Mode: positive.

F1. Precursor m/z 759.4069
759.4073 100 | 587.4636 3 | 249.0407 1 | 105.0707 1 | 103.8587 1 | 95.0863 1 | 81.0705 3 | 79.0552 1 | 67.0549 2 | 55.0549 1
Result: Unknown. Collision energy 27.5.

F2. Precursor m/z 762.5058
593.4558 100 | 170.0576 42 = C4H13NO4P+ | 119.0857 24 = C9H11+ | 105.0702 38 = C8H9+ | 93.0703 37 = C7H9+ | 91.0547 40 = C7H7+ | 81.0705 23 = C6H9+ | 79.0548 36 = C6H7+ | 72.0815 99 = C4H10N+ | 67.0550 29 = C5H7+
Result: Likely formula C43H72NO8P ([M+H]+, ion C43H73NO8P+). Confidence 0.99. Collision energy 27.5.
Structure candidates for C43H72NO8P [M+H]+, most likely first: 0.47 CCC=CCC=CCC=CCC=CCCCCC(=O)OC(COC(=O)CCCCCCCC=CCC=CCC=CCC)COP(=O)(O)OCCN(C)C; 0.53 other

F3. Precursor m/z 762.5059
593.4559 96 = C39H61O4+ (C4H12NO4P lost) | 170.0576 36 = C4H13NO4P+ | 119.0858 26 = C9H11+ | 105.0702 42 = C8H9+ | 93.0704 36 = C7H9+ | 91.0548 41 = C7H7+ | 81.0705 27 = C6H9+ | 79.0549 39 = C6H7+ | 72.0815 100 = C4H10N+ | 67.0550 36 = C5H7+
Result: Likely formula C43H72NO8P ([M+H]+, ion C43H73NO8P+). Confidence 0.99. Collision energy 27.5.
Structure candidates for C43H72NO8P [M+H]+, most likely first: 0.47 CCC=CCC=CCC=CCC=CCCCCC(=O)OC(COC(=O)CCCCCCCC=CCC=CCC=CCC)COP(=O)(O)OCCN(C)C; 0.53 other

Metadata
Species named by the depositors: Cheniella glauca
Acquired on: Q Exactive
Study: Reference metabolome of Cheniella glauca, several tissues, redundant spectra removed
